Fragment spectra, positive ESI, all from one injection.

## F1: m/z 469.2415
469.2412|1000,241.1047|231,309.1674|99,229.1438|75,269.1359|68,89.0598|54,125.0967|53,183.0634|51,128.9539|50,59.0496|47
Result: Ion C22H38NaO9+, likely [M+Na]+ of C22H38O9; structure open. (p = 0.95). It comes off at 4.4 min.
Peak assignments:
  m/z 59.0496 C3H7O+
  m/z 89.0598 C4H9O2+
  m/z 125.0967 C8H13O+
  m/z 183.0634 C7H12NaO4+
  m/z 229.1438 C12H21O4+
  m/z 241.1047 C10H18NaO5+
  m/z 269.1359 C12H22NaO5+
  m/z 309.1674 C15H26NaO5+
  m/z 469.2412 C22H38NaO9+ precursor

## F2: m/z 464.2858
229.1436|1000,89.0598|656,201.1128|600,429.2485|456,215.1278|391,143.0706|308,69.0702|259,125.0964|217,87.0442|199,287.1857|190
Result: Ion C22H42NO9+, likely [M+NH4]+ of C22H38O9; structure open. (p = 0.92). It comes off at 4.4 min.
Peak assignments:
  m/z 69.0702 C5H9+
  m/z 87.0442 C4H7O2+
  m/z 89.0598 C4H9O2+
  m/z 125.0964 C8H13O+
  m/z 143.0706 C7H11O3+
  m/z 201.1128 C10H17O4+
  m/z 215.1278 C11H19O4+
  m/z 229.1436 C12H21O4+
  m/z 287.1857 C15H27O5+
  m/z 429.2485 C22H37O8+ (H2O + NH3 lost)

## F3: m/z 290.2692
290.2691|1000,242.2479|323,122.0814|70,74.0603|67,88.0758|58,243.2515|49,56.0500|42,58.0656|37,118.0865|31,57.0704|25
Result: Ion formula C16H36NO3+; adduct and structure open. Class: Organonitrogen compounds. (p = 0.99). It comes off at 4.4 min.
Peak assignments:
  m/z 56.0500 C3H6N+
  m/z 57.0704 C4H9+
  m/z 58.0656 C3H8N+
  m/z 74.0603 C3H8NO+
  m/z 88.0758 C4H10NO+
  m/z 118.0865 C5H12NO2+
  m/z 122.0814 C4H12NO3+
  m/z 242.2479 C15H32NO+ (CH4O2 lost)
  m/z 290.2691 C16H36NO3+ precursor

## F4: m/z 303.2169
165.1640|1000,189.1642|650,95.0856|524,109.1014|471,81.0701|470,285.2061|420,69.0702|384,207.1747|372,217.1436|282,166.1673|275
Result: Ion C16H31O5+, likely [M+H]+ of C16H30O5; structure open. (p = 0.99). It comes off at 4.4 min.
Peak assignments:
  m/z 69.0702 C5H9+
  m/z 81.0701 C6H9+
  m/z 95.0856 C7H11+
  m/z 109.1014 C8H13+
  m/z 165.1640 C12H21+
  m/z 189.1642 C14H21+
  m/z 207.1747 C14H23O+ (C2H8O4 lost)
  m/z 217.1436 C11H21O4+ (C5H10O lost)
  m/z 285.2061 C16H29O4+ (H2O lost)

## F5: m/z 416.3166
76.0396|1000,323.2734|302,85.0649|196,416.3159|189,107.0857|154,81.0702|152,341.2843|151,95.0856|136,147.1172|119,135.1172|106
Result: Ion formula C26H42NO3+; adduct and structure open. Class: Steroids and steroid derivatives. (p = 1.00). It comes off at 4.5 min.
Peak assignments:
  m/z 76.0396 C2H6NO2+
  m/z 81.0702 C6H9+
  m/z 85.0649 C5H9O+
  m/z 95.0856 C7H11+
  m/z 107.0857 C8H11+
  m/z 135.1172 C10H15+
  m/z 147.1172 C11H15+
  m/z 323.2734 C24H35+ (C2H7NO3 lost)
  m/z 341.2843 C24H37O+ (C2H5NO2 lost)
  m/z 416.3159 C26H42NO3+ precursor

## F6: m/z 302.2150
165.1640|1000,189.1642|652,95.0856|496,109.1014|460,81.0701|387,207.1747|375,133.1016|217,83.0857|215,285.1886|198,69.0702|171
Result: Best ion formula, uncertain: C16H32NO2S+. (p = 0.81). It comes off at 4.5 min.
Peak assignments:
  m/z 69.0702 C5H9+
  m/z 81.0701 C6H9+
  m/z 83.0857 C6H11+
  m/z 95.0856 C7H11+
  m/z 109.1014 C8H13+
  m/z 133.1016 C10H13+
  m/z 165.1640 C12H21+
  m/z 189.1642 C14H21+
  m/z 207.1747 C14H23O+ (C2H9NOS lost)
  m/z 285.1886 C16H29O2S+ (NH3 lost)

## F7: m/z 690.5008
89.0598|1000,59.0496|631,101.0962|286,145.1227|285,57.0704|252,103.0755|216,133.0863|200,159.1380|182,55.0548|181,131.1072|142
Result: Ion C33H72NO13+, likely [M+NH4]+ of C33H68O13; structure open. Class: Organooxygen compounds. (p = 0.98). It comes off at 4.5 min.
Peak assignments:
  m/z 55.0548 C4H7+
  m/z 57.0704 C4H9+
  m/z 59.0496 C3H7O+
  m/z 89.0598 C4H9O2+
  m/z 101.0962 C6H13O+
  m/z 103.0755 C5H11O2+
  m/z 131.1072 C7H15O2+
  m/z 133.0863 C6H13O3+
  m/z 145.1227 C8H17O2+
  m/z 159.1380 C9H19O2+

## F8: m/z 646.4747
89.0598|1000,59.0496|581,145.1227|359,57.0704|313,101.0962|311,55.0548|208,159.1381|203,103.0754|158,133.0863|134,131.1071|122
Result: Ion C31H68NO12+, likely [M+NH4]+ of C31H64O12; structure open. Class: Organooxygen compounds. (p = 1.00). It comes off at 4.5 min.
Peak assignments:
  m/z 55.0548 C4H7+
  m/z 57.0704 C4H9+
  m/z 59.0496 C3H7O+
  m/z 89.0598 C4H9O2+
  m/z 101.0962 C6H13O+
  m/z 103.0754 C5H11O2+
  m/z 131.1071 C7H15O2+
  m/z 133.0863 C6H13O3+
  m/z 145.1227 C8H17O2+
  m/z 159.1381 C9H19O2+

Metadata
Species: Homo sapiens
Acquired on: Q Exactive
Study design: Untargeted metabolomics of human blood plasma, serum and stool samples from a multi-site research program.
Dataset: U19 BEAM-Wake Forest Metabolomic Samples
